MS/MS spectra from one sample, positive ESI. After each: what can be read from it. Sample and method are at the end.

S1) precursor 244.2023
m/z 244.2024 I 100 C12H26N3O2+ precursor
m/z 100.0758 I 79 C5H10NO+
m/z 114.0916 I 54 C6H12NO+
m/z 185.0923 I 27
m/z 227.1029 I 13
m/z 128.1072 I 11 C7H14NO+
m/z 70.0656 I 8 C4H8N+
m/z 84.0810 I 8 C5H10N+
m/z 227.1758 I 6 C12H23N2O2+ (loss of NH3)
m/z 114.0552 I 6 C5H8NO2+
Annotation: Ion formula C12H26N3O2+; adduct and structure open. Retention time: 0.4 min.

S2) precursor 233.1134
m/z 116.0708 I 100 C5H10NO2+
m/z 170.0814 I 85 C8H12NO3+ (loss of CH5NO2)
m/z 162.1030 I 66
m/z 90.0551 I 63 C3H8NO2+
m/z 128.0708 I 61 C6H10NO2+
m/z 86.0603 I 57 C4H8NO+
m/z 188.0920 I 57 C8H14NO4+ (loss of CH3NO)
m/z 84.0810 I 52 C5H10N+
m/z 144.0657 I 46 C6H10NO3+ (loss of C3H7NO2)
m/z 86.0966 I 43 C5H12N+
Annotation: Likely formula C9H16N2O5 ([M+H]+, ion C9H17N2O5+). Retention time: 0.4 min.

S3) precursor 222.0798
m/z 128.0708 I 100 C6H10NO2+ (loss of C2H6O2S)
m/z 176.0743 I 64 C7H14NO2S+ (loss of CH2O2)
m/z 145.0498 I 51 C6H9O4+ (loss of C2H7NS)
m/z 133.0320 I 27 C5H9O2S+ (loss of C3H7NO2)
m/z 160.0396 I 13
m/z 85.0286 I 12 C4H5O2+
m/z 61.0112 I 12 C2H5S+
m/z 205.0532 I 11 C8H13O4S+ (loss of NH3)
m/z 58.0657 I 10 C3H8N+
m/z 88.0395 I 10 C3H6NO2+
Annotation: Likely formula C8H15NO4S ([M+H]+, ion C8H16NO4S+). Retention time: 0.4 min.

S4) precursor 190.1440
m/z 144.1385 I 100 C8H18NO+ (loss of CH2O2)
m/z 144.1022 I 41 C7H14NO2+ (loss of C2H6O)
m/z 86.0966 I 39 C5H12N+
m/z 190.1440 I 29 C9H20NO3+ precursor
m/z 126.1279 I 22 C8H16N+ (loss of CH2O2 + H2O)
m/z 172.0970 I 20
m/z 126.0552 I 18
m/z 112.0759 I 16 C6H10NO+ (loss of C3H10O2)
m/z 130.0865 I 15 C6H12NO2+ (loss of C3H8O)
m/z 86.0602 I 14 C4H8NO+
Annotation: Likely formula C9H19NO3 ([M+H]+, ion C9H20NO3+). Retention time: 0.4 min.
Structure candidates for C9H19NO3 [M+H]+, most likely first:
CCC(C)C(NC(C)CO)C(=O)O, p=0.10
something else, p=0.90

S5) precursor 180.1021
m/z 180.1021 I 100 C10H14NO2+ precursor
m/z 150.0552 I 11 C8H8NO2+ (loss of C2H6)
m/z 95.0605 I 3
m/z 111.9685 I 2
m/z 121.0650 I 2 C8H9O+ (loss of C2H5NO)
m/z 162.0915 I 2 C10H12NO+ (loss of H2O)
m/z 136.0759 I 2 C8H10NO+ (loss of C2H4O)
m/z 105.0336 I 2 C7H5O+ (loss of C3H9NO)
m/z 112.0871 I 2
m/z 154.0726 I 1
Annotation: Ion formula C10H14NO2+; adduct and structure open. Retention time: 0.4 min.

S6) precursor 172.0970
m/z 114.0915 I 100 C6H12NO+ (loss of C2H2O2)
m/z 131.1181 I 55
m/z 84.0810 I 22 C5H10N+ (loss of C3H4O3)
m/z 72.0812 I 18 C4H10N+
m/z 126.0915 I 10 C7H12NO+ (loss of CH2O2)
m/z 144.1022 I 9 C7H14NO2+ (loss of CO)
m/z 126.0551 I 9 C6H8NO2+ (loss of C2H6O)
m/z 172.0970 I 8 C8H14NO3+ precursor
m/z 128.9509 I 8
m/z 86.0966 I 8 C5H12N+ (loss of C3H2O3)
Annotation: Ion formula C8H14NO3+; adduct and structure open. May be an in-source fragment of S4. Retention time: 0.4 min.

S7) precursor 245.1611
m/z 245.1612 I 100 C10H21N4O3+ precursor
m/z 70.0656 I 57 C4H8N+
m/z 72.0812 I 24 C4H10N+
m/z 158.0926 I 23 C6H12N3O2+ (loss of C4H9NO)
m/z 186.1126 I 23 C9H16NO3+ (loss of CH5N3)
m/z 116.0708 I 21 C5H10NO2+
m/z 74.0969 I 20 C4H12N+
m/z 183.1131 I 20 C9H15N2O2+ (loss of CH6N2O)
m/z 175.1192 I 20 C6H15N4O2+ (loss of C4H6O)
m/z 228.1347 I 17 C10H18N3O3+ (loss of NH3)
Annotation: Likely formula C10H20N4O3 ([M+H]+, ion C10H21N4O3+). Retention time: 0.4 min.
Structure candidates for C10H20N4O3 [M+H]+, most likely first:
C4:0 N-Acyl Arginine, CCCC(=O)NC(CCCNC(=N)N)C(=O)O (in silico), p=0.07
CC(C)C(=O)NC(CCCNC(=N)N)C(=O)O (in silico), p=0.04
something else, p=0.89

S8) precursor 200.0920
m/z 144.1022 I 100 C7H14NO2+ (loss of C2O2)
m/z 84.0810 I 80 C5H10N+
m/z 172.0971 I 76 C8H14NO3+ (loss of CO)
m/z 126.0916 I 54 C7H12NO+ (loss of C2H2O3)
m/z 200.0919 I 13 C9H14NO4+ precursor
m/z 145.1055 I 8
m/z 85.0650 I 7 C5H9O+
m/z 86.0966 I 7 C5H12N+
m/z 130.0865 I 6 C6H12NO2+ (loss of C3H2O2)
m/z 173.1004 I 6
Annotation: Ion formula C9H14NO4+; adduct and structure open. Retention time: 0.4 min.

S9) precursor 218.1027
m/z 72.0812 I 100 C4H10N+
m/z 172.0970 I 79 C8H14NO3+ (loss of CH2O2)
m/z 144.1022 I 49 C7H14NO2+ (loss of C2H2O3)
m/z 200.0919 I 41 C9H14NO4+ (loss of H2O)
m/z 84.0810 I 21 C5H10N+
m/z 126.0916 I 19 C7H12NO+ (loss of C2H4O4)
m/z 173.1004 I 7
m/z 73.0845 I 6
m/z 55.0548 I 6 C4H7+
m/z 173.1288 I 6
Annotation: Likely formula C9H15NO5 ([M+H]+, ion C9H16NO5+). Retention time: 0.4 min.
Structure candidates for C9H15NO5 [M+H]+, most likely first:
2-(3-carboxypropanoylamino)-3-methylbutanoic acid, CC(C)C(NC(=O)CCC(=O)O)C(=O)O, p=0.19
2-(2-carboxypropanoylamino)-3-methylbutanoic acid, CC(C(=O)O)C(=O)NC(C(=O)O)C(C)C, p=0.07
something else, p=0.74

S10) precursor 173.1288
m/z 114.0915 I 100 C6H12NO+ from *CCCCNC(C)=O
m/z 131.1181 I 54 C6H15N2O+ (loss of C2H2O)
m/z 72.0812 I 18 C4H10N+
m/z 173.1287 I 11 C8H17N2O2+ precursor
m/z 115.0948 I 7
m/z 113.1075 I 6 C6H13N2+ (loss of C2H4O2)
m/z 86.0966 I 5 C5H12N+ (loss of C3H5NO2)
m/z 72.0448 I 4 C3H6NO+
m/z 132.1214 I 4
Annotation: [M+H]+ of N-(4-acetamidobutyl)acetamide (C8H16N2O2); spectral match. CC(=O)NCCCCNC(C)=O. Retention time: 0.5 min.

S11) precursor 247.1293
m/z 72.0812 I 100 C4H10N+
m/z 118.0864 I 76 C5H12NO2+
m/z 84.0446 I 39 C4H6NO+
m/z 125.0600 I 36 C7H9O2+
m/z 230.1028 I 34 C10H16NO5+ (loss of NH3)
m/z 184.0971 I 29 C9H14NO3+ (loss of CH5NO2)
m/z 162.1028 I 26
m/z 144.1022 I 22 C7H14NO2+
m/z 130.0502 I 21 C5H8NO3+
m/z 247.1293 I 21 C10H19N2O5+ precursor
Annotation: Likely formula C10H18N2O5 ([M+H]+, ion C10H19N2O5+). Retention time: 0.5 min.
Structure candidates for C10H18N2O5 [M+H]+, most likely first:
gamma-glutamylvaline, CC(C)C(NC(=O)CCC(N)C(=O)O)C(=O)O, p=0.24
2-amino-5-[[(1S)-1-carboxybutyl]amino]-5-oxopentanoic acid, CCCC(NC(=O)CCC(N)C(=O)O)C(=O)O, p=0.13
something else, p=0.63

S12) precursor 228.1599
m/z 228.1598 I 100 C12H22NO3+ precursor
m/z 70.0656 I 13 C4H8N+
m/z 210.1489 I 9 C12H20NO2+ (loss of H2O)
m/z 149.0600 I 8
m/z 210.1127 I 7
m/z 84.0810 I 7 C5H10N+
m/z 86.0602 I 6 C4H8NO+
m/z 100.0758 I 5 C5H10NO+
m/z 212.0920 I 5
m/z 126.0552 I 5 C6H8NO2+
Annotation: Ion formula probably C12H22NO3+. Retention time: 0.5 min.

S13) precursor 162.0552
m/z 162.0552 I 100 C9H8NO2+ precursor
m/z 134.0602 I 11 C8H8NO+ (loss of CO)
m/z 144.0446 I 6 C9H6NO+ (loss of H2O)
m/z 105.0337 I 5 C7H5O+ (loss of C2H3NO)
m/z 116.0496 I 4 C8H6N+ (loss of CH2O2)
m/z 106.0652 I 1 C7H8N+ (loss of C2O2)
m/z 135.0636 I 1
m/z 145.0480 I 1
m/z 116.0706 I 1
m/z 104.0530 I 1
Annotation: Ion formula C9H8NO2+; adduct and structure open. Retention time: 0.5 min.

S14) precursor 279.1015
m/z 70.0655 I 100 C4H8N+
m/z 150.0586 I 74 C5H12NO2S+ from *NC(CCSC)C(=O)O
m/z 133.0320 I 57 C5H9O2S+ from *C(CCSC)C(=O)O
m/z 104.0530 I 53 C4H10NS+
m/z 84.0446 I 33 C4H6NO+
m/z 56.0500 I 19 C3H6N+
m/z 130.0501 I 14 C5H8NO3+ from *C(=O)CCC(N)C(=O)O
m/z 216.0692 I 6 C9H14NO3S+ (loss of CH5NO2)
m/z 168.0658 I 6 C8H10NO3+
m/z 149.0237 I 6 C8H5O3+
Annotation: C10H18N2O5S, seen as [M+H]+; assigned to gamma-Glutamylmethionine, CSCCC(NC(=O)CCC(N)C(=O)O)C(=O)O. Retention time: 0.5 min.
Structure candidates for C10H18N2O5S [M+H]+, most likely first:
gamma-Glutamylmethionine, CSCCC(NC(=O)CCC(N)C(=O)O)C(=O)O, p=0.95
something else, p=0.05

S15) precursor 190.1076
m/z 172.0970 I 100 C8H14NO3+ (loss of H2O)
m/z 86.0602 I 86 C4H8NO+
m/z 154.0865 I 48 C8H12NO2+ (loss of 2 H2O)
m/z 69.0339 I 35 C4H5O+
m/z 104.0707 I 24 C4H10NO2+ (loss of C4H6O2)
m/z 84.0446 I 14 C4H6NO+
m/z 130.0502 I 14 C5H8NO3+ (loss of C3H8O)
m/z 87.0442 I 13 C4H7O2+
m/z 172.1335 I 12
m/z 190.1076 I 11 C8H16NO4+ precursor
Annotation: Ion formula C8H16NO4+; adduct and structure open. Retention time: 0.5 min.

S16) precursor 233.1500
m/z 74.0604 I 100 C3H8NO+
m/z 132.1021 I 32 C6H14NO2+
m/z 187.1444 I 26 C9H19N2O2+ (loss of CH2O2)
m/z 86.0966 I 25 C5H12N+
m/z 233.1502 I 14 C10H21N2O4+ precursor
m/z 56.0501 I 8 C3H6N+
m/z 101.0711 I 6 C4H9N2O+
m/z 215.1394 I 6 C10H19N2O3+ (loss of H2O)
m/z 58.0657 I 4
m/z 70.0655 I 3
Annotation: Ion formula C10H21N2O4+; adduct and structure open. Retention time: 0.5 min.

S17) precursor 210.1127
m/z 149.0600 I 100 C9H9O2+ (loss of C2H7NO)
m/z 164.1072 I 83 C10H14NO+ (loss of CH2O2)
m/z 126.0221 I 82
m/z 57.0704 I 67 C4H9+
m/z 105.0337 I 51 C7H5O+
m/z 210.1128 I 34 C11H16NO3+ precursor
m/z 110.0603 I 14 C6H8NO+
m/z 121.0648 I 10 C8H9O+ (loss of C3H7NO2)
m/z 87.0442 I 9 C4H7O2+
m/z 165.1104 I 9
Annotation: Ion formula C11H16NO3+; adduct and structure open. Retention time: 0.5 min.

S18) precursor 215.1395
m/z 116.0708 I 100 C5H10NO2+ from *N1CCCC1C(=O)O
m/z 72.0811 I 57 C4H10N+ valine immonium
m/z 70.0655 I 13 C4H8N+ pyrrolinium (proline/pyrrolidine immonium)
m/z 169.0609 I 13
m/z 215.1394 I 10 C10H19N2O3+ precursor
m/z 86.0966 I 5 C5H12N+
m/z 117.0741 I 5
m/z 125.0710 I 4 C6H9N2O+ (loss of C4H10O2)
m/z 55.0548 I 3 C4H7+
m/z 155.0707 I 3
Annotation: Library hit: Valylproline; C10H18N2O3; [M+H]+; CC(C)C(N)C(=O)N1CCCC1C(=O)O. Retention time: 0.6 min.

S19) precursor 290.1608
m/z 85.0286 I 100 C4H5O2+
m/z 290.1628 I 89 C13H24NO6+ precursor
m/z 109.0763 I 54
m/z 143.1181 I 52
m/z 86.0966 I 44 C5H12N+
m/z 111.0442 I 40 C6H7O2+
m/z 129.0548 I 37 C6H9O3+
m/z 126.1028 I 35
m/z 84.0811 I 35 C5H10N+
m/z 231.0868 I 25 C10H15O6+ (loss of C3H9N)
Annotation: acylcarnitine; CAR 6:1;O2; C13H23NO6; [M+H]+. Retention time: 0.6 min.

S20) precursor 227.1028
m/z 70.0656 I 100 C4H8N+
m/z 209.0924 I 71 C10H13N2O3+ (loss of H2O)
m/z 116.0708 I 53 C5H10NO2+
m/z 130.0865 I 34
m/z 84.0446 I 30 C4H6NO+
m/z 181.0975 I 18 C9H13N2O2+ (loss of CH2O2)
m/z 170.0814 I 18
m/z 149.0601 I 17
m/z 227.1026 I 17 C10H15N2O4+ precursor
m/z 192.0654 I 12
Annotation: Formula C10H14N2O4, ion [M+H]+. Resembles PyroGlu-Pro (O=C1CCC(C(=O)N2CCCC2C(=O)O)N1) but not peak for peak; possibly an isomer. Retention time: 0.6 min.

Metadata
Source: Mus musculus
Acquired on: Q Exactive
Method: C18 positive mode DDA Q Exactive
Material: feces
Title: Maternal Infant Mouse Antibiotics
